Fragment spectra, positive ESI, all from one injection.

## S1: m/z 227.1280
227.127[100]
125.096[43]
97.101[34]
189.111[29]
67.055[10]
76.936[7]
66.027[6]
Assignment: Ion formula C12H19O4+; adduct and structure open. (p = 0.99). RT = 3.0 min.
Peak assignments: m/z 67.055 C5H7+; m/z 97.101 C7H13+; m/z 125.096 C8H13O+; m/z 189.111 C9H17O4+ loss of C3H2; m/z 227.127 precursor

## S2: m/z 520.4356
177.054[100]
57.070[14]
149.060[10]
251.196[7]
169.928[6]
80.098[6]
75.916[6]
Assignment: Ion C32H58NO4+, likely [M+NH4]+ of C32H54O4; structure open. (p = 0.97). RT = 10.1 min.
Peak assignments: m/z 57.070 C4H9+; m/z 149.060 C9H9O2+; m/z 177.054 C10H9O3+

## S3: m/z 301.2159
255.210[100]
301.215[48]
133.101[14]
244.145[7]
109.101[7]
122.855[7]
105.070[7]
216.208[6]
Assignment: Ion formula C20H29O2+; adduct and structure open. (p = 0.98). RT = 5.6 min.
Peak assignments: m/z 105.070 C8H9+; m/z 109.101 C8H13+; m/z 133.101 C10H13+; m/z 255.210 C19H27+ loss of CH2O2; m/z 301.215 precursor

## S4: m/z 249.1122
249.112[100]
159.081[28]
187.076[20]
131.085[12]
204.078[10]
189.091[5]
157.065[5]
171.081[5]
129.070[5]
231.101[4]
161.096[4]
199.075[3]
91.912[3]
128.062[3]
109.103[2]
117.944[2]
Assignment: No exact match. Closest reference: 1-[3-hydroxy-2-(2-hydroxypropan-2-yl)-2,3-dihydro-1-benzofuran-5-yl]ethanone, CC(=O)c1ccc2c(c1)C(O)C(C(C)(C)O)O2 ([M+H-H2O]+ 219.1016), shifted by +30.0106 (+CH2O). That gives C14H17O4+. The formula is firmer than the structure. RT = 3.3 min.
Peak assignments: m/z 129.070 C10H9+; m/z 131.085 C10H11+; m/z 157.065 C11H9O+ loss of C3H8O3; m/z 159.081 C11H11O+ loss of C3H6O3; m/z 161.096 C11H13O+ loss of C3H4O3; m/z 171.081 C12H11O+ loss of C2H6O3; m/z 187.076 C12H11O2+ loss of C2H6O2; m/z 189.091 C12H13O2+ loss of C2H4O2; m/z 199.075 C13H11O2+ loss of CH6O2; m/z 204.078 C12H12O3+•; m/z 231.101 C14H15O3+ loss of H2O; m/z 249.112 precursor

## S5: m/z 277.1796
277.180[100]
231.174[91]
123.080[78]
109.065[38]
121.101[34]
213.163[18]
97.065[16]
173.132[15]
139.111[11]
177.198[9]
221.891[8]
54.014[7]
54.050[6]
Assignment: Ion formula C17H25O3+; adduct and structure open. (p = 1.00). RT = 4.5 min.
Peak assignments: m/z 97.065 C6H9O+; m/z 109.065 C7H9O+; m/z 121.101 C9H13+; m/z 123.080 C8H11O+; m/z 139.111 C9H15O+; m/z 173.132 C13H17+; m/z 213.163 C16H21+ loss of CH2O2 + H2O; m/z 231.174 C16H23O+ loss of CH2O2; m/z 277.180 precursor

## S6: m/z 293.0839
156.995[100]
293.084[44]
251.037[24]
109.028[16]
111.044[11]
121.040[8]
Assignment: [M+H]+ of C15H16O4S: 4-((4-Isopropoxyphenyl)sulfonyl)phenol, CC(C)Oc1ccc(S(=O)(=O)c2ccc(O)cc2)cc1. Class: Benzene and substituted derivatives. (p = 0.91). RT = 5.0 min.
Possible structures for C15H16O4S [M+H]+ (probability): 4-((4-Isopropoxyphenyl)sulfonyl)phenol, CC(C)Oc1ccc(S(=O)(=O)c2ccc(O)cc2)cc1 (0.91); something else (0.09)
Peak assignments: m/z 109.028 C6H5O2+; m/z 111.044 C6H7O2+; m/z 156.995 C6H5O3S+ (piece *S(=O)(=O)c1ccc(O)cc1); m/z 251.037 C12H11O4S+ loss of C3H6; m/z 293.084 precursor

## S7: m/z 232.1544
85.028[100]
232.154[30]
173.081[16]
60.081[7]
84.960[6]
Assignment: Level 3: CAR 4:0 | C11H21NO4 | [M+H]+. Branching and the place of the chain on the backbone are not determined. RT = 0.6 min.
Peak assignments: m/z 60.081 C3H10N+; m/z 85.028 C4H5O2+; m/z 173.081 C8H13O4+ loss of C3H9N; m/z 232.154 precursor

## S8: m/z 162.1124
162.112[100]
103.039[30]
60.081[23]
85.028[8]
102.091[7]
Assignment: Ion formula C7H16NO3+; adduct and structure open. (p = 1.00). RT = 0.3 min.
Peak assignments: m/z 60.081 C3H10N+; m/z 85.028 C4H5O2+ loss of C3H11NO; m/z 102.091 C5H12NO+ loss of C2H4O2; m/z 103.039 C4H7O3+ loss of C3H9N; m/z 162.112 precursor

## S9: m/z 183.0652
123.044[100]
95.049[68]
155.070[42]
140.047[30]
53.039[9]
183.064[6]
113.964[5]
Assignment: Neutral formula C9H10O4 ([M+H]+); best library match Syringaldehyde, SMILES COc1cc(C=O)cc(OC)c1O. RT = 2.7 min.
Peak assignments: m/z 53.039 C4H5+; m/z 95.049 C6H7O+ loss of C3H4O3; m/z 123.044 C7H7O2+ loss of C2H4O2; m/z 140.047 C7H8O3+•; m/z 155.070 C8H11O3+ loss of CO; m/z 183.064 precursor

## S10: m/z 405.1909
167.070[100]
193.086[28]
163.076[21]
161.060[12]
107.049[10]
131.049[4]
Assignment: Ion formula C22H29O7+; adduct and structure open. (p = 1.00). RT = 3.1 min.
Peak assignments: m/z 107.049 C7H7O+; m/z 131.049 C9H7O+; m/z 161.060 C10H9O2+; m/z 163.076 C10H11O2+; m/z 167.070 C9H11O3+; m/z 193.086 C11H13O3+

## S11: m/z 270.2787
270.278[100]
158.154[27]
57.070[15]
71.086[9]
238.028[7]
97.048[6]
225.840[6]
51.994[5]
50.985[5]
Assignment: Ion C17H36NO+, likely [M+H]+ of C17H35NO; structure open. (p = 0.93). RT = 7.8 min.
Possible structures for C17H35NO [M+H]+ (probability): N,N-bis(2-ethylhexyl)formamide, CCCCC(CC)CN(C=O)CC(CC)CCCC (0.28); N,N-dioctylformamide, CCCCCCCCN(C=O)CCCCCCCC (0.06); N-octylnonanamide, CCCCCCCCNC(=O)CCCCCCCC (0.04); something else (0.62)
Peak assignments: m/z 57.070 C4H9+; m/z 71.086 C5H11+; m/z 158.154 C9H20NO+; m/z 270.278 precursor

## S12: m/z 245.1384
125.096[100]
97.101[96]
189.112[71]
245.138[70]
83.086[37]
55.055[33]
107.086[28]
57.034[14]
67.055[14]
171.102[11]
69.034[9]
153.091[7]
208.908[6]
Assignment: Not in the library, but it fragments like Diethyl 2-methyl-3-oxosuccinate (CCOC(=O)C(=O)C(C)C(=O)OCC) offset by +42.0470 = +C3H6. That gives C12H20O5 ([M+H]+). The link is tentative. RT = 3.0 min.
Peak assignments: m/z 55.055 C4H7+; m/z 57.034 C3H5O+; m/z 67.055 C5H7+; m/z 69.034 C4H5O+; m/z 83.086 C6H11+; m/z 97.101 C7H13+; m/z 107.086 C8H11+; m/z 125.096 C8H13O+; m/z 153.091 C9H13O2+ loss of C3H8O3; m/z 171.102 C9H15O3+ loss of C3H6O2; m/z 189.112 C9H17O4+ loss of C3H4O; m/z 245.138 precursor

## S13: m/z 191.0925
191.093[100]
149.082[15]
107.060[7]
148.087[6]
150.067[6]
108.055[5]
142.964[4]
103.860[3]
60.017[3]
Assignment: Ion formula C9H11N4O+; adduct and structure open. (p = 1.00). RT = 11.7 min.
Peak assignments: m/z 107.060 C6H7N2+ loss of C3H4N2O; m/z 108.055 C5H6N3+ loss of C4H5NO; m/z 148.087 C8H10N3+ loss of HNCO; m/z 149.082 C7H9N4+ loss of C2H2O; m/z 150.067 C7H8N3O+ loss of C2H3N; m/z 191.093 precursor

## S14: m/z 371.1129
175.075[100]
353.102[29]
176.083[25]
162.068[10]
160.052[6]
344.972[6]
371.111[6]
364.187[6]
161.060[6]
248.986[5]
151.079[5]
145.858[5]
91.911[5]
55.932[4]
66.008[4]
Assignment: Ion C20H19O7+, likely [M+H]+ of C20H18O7; structure open. (p = 0.98). RT = 4.3 min.
Peak assignments: m/z 161.060 C10H9O2+; m/z 175.075 C11H11O2+; m/z 176.083 C11H12O2+•; m/z 353.102 C20H17O6+ loss of H2O; m/z 371.111 precursor

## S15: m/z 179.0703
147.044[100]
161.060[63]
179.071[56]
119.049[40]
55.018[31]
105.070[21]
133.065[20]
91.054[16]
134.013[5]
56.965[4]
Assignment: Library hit: Coniferyl aldehyde; C10H10O3; [M+H]+; COc1cc(C=CC=O)ccc1O. Stereochemistry is not determined. RT = 3.1 min.
Peak assignments: m/z 55.018 C3H3O+; m/z 91.054 C7H7+ benzyl/tropylium; m/z 105.070 C8H9+ loss of C2H2O3; m/z 119.049 C8H7O+ loss of C2H4O2; m/z 133.065 C9H9O+ loss of CH2O2; m/z 147.044 C9H7O2+ coumaroyl acylium; m/z 161.060 C10H9O2+ loss of H2O; m/z 179.071 precursor

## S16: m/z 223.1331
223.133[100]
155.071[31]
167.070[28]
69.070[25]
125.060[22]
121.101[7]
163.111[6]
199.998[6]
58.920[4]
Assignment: Ion formula C13H19O3+; adduct and structure open. (p = 0.97). RT = 3.8 min.
Peak assignments: m/z 69.070 C5H9+; m/z 121.101 C9H13+; m/z 125.060 C7H9O2+ loss of C6H10O; m/z 155.071 C8H11O3+ loss of C5H8; m/z 163.111 C11H15O+ loss of C2H4O2; m/z 167.070 C9H11O3+ loss of C4H8; m/z 223.133 precursor

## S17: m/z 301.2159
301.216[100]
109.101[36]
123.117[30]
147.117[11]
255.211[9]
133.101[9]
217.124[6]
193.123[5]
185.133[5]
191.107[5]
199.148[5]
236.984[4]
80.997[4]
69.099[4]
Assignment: Ion formula C20H29O2+; adduct and structure open. (p = 1.00). RT = 6.3 min.
Possible structures for C20H28O2 [M+H]+ (probability): Grandiflorenic acid, C=C1CC23CCC4C(C)(C(=O)O)CCCC4(C)C2=CCC1C3 (0.12); C=C(C)C1=CC2=CCC3C(C)(C(=O)O)CCCC3(C)C2CC1 (0.12); C=CC1=C2C=CC3C(C)(C(=O)O)CCCC3(C)C2CCC1C (0.07); C=C1CC2C1CC=C1C2CCC2C(C)(C(=O)O)CCCC12C (0.03); something else (0.66)
Peak assignments: m/z 80.997 C4HO2+; m/z 109.101 C8H13+; m/z 123.117 C9H15+; m/z 133.101 C10H13+; m/z 147.117 C11H15+; m/z 185.133 C14H17+; m/z 191.107 C12H15O2+; m/z 193.123 C12H17O2+; m/z 199.148 C15H19+; m/z 255.211 C19H27+ loss of CH2O2; m/z 301.216 precursor

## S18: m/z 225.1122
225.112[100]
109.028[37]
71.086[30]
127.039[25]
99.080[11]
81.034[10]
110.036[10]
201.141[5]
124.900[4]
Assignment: Ion C12H17O4+, likely [M+H]+ of C12H16O4; structure open. (p = 0.96). RT = 7.0 min.
Possible structures for C12H16O4 [M+H]+ (probability): 4-hydroxy-6-(2-oxoheptyl)pyran-2-one, CCCCCC(=O)Cc1cc(O)cc(=O)o1 (0.19); CCCCCC(=O)OCc1cc(=O)cco1 (in silico) (0.06); (5-formylfuran-2-yl)methyl hexanoate, CCCCCC(=O)OCc1ccc(C=O)o1 (0.04); something else (0.71)
Peak assignments: m/z 71.086 C5H11+; m/z 81.034 C5H5O+; m/z 99.080 C6H11O+; m/z 109.028 C6H5O2+; m/z 110.036 C6H6O2+•; m/z 127.039 C6H7O3+ loss of C6H10O; m/z 225.112 precursor

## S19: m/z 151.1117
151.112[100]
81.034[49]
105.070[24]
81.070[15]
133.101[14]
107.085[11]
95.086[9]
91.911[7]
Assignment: Ion formula C10H15O+; adduct and structure open. (p = 1.00). RT = 6.0 min.
Peak assignments: m/z 81.034 C5H5O+ loss of C5H10; m/z 81.070 C6H9+ loss of C4H6O; m/z 95.086 C7H11+ loss of C3H4O; m/z 105.070 C8H9+ loss of C2H6O; m/z 107.085 C8H11+ loss of C2H4O; m/z 133.101 C10H13+ loss of H2O; m/z 151.112 precursor

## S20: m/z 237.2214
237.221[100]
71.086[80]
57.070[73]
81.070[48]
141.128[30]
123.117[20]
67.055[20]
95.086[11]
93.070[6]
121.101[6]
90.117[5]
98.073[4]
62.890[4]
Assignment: Ion formula C16H29O+; adduct and structure open. (p = 1.00). RT = 7.2 min.
Peak assignments: m/z 57.070 C4H9+; m/z 67.055 C5H7+; m/z 71.086 C5H11+; m/z 81.070 C6H9+; m/z 93.070 C7H9+; m/z 95.086 C7H11+; m/z 121.101 C9H13+; m/z 123.117 C9H15+; m/z 141.128 C9H17O+ loss of C7H12; m/z 237.221 precursor

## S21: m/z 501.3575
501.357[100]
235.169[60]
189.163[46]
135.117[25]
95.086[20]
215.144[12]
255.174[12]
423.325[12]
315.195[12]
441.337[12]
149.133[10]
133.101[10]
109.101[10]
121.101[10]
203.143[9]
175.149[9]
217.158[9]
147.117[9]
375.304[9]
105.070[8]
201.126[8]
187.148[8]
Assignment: Ion formula C31H49O5+; adduct and structure open. Class: Prenol lipids. (p = 1.00). RT = 6.8 min.
Peak assignments: m/z 95.086 C7H11+; m/z 105.070 C8H9+; m/z 109.101 C8H13+; m/z 121.101 C9H13+; m/z 133.101 C10H13+; m/z 135.117 C10H15+; m/z 147.117 C11H15+; m/z 149.133 C11H17+; m/z 175.149 C13H19+; m/z 187.148 C14H19+; m/z 189.163 C14H21+; m/z 203.143 C14H19O+; m/z 215.144 C15H19O+; m/z 217.158 C15H21O+; m/z 235.169 C15H23O2+; m/z 255.174 C18H23O+; m/z 315.195 C20H27O3+; m/z 375.304 C28H39+; m/z 423.325 C29H43O2+ loss of C2H6O3; m/z 441.337 C29H45O3+ loss of C2H4O2; m/z 501.357 precursor

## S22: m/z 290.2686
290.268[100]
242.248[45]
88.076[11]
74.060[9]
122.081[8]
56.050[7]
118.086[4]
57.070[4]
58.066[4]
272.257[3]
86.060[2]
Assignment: Ion C16H36NO3+, likely [M+H]+ of C16H35NO3; structure open. (p = 0.90). RT = 5.1 min.
Possible structures for C16H35NO3 [M+H]+ (probability): N,N-bis(2-hydroxyethyl)dodecan-1-amine oxide, CCCCCCCCCCCC[N+]([O-])(CCO)CCO (0.49); something else (0.51)
Peak assignments: m/z 56.050 C3H6N+; m/z 57.070 C4H9+; m/z 58.066 C3H8N+; m/z 74.060 C3H8NO+; m/z 86.060 C4H8NO+; m/z 88.076 C4H10NO+; m/z 118.086 C5H12NO2+; m/z 122.081 C4H12NO3+; m/z 242.248 C15H32NO+ loss of CH4O2; m/z 290.268 precursor

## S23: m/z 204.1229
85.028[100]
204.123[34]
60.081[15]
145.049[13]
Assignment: Ion formula C9H18NO4+; adduct and structure open. (p = 1.00). RT = 0.4 min.
Peak assignments: m/z 60.081 C3H10N+; m/z 85.028 C4H5O2+; m/z 145.049 C6H9O4+ loss of C3H9N; m/z 204.123 precursor

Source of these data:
Organism: Mus musculus
Acquired on: Q Exactive
Study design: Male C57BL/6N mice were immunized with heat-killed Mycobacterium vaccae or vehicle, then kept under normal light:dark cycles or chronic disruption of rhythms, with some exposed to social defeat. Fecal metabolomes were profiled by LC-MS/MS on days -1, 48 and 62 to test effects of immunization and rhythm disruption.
Strain: C57BL/6N
Social defeat: SHC
Setting: normal light:dark cycle
Time: day -1
Material: feces
Method: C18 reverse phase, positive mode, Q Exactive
Latitude and longitude as deposited: 40.10 N, 107.25 W
Treatment: vehicle (borate-buffered saline)
Title: ONR Primary - Stool
Accession: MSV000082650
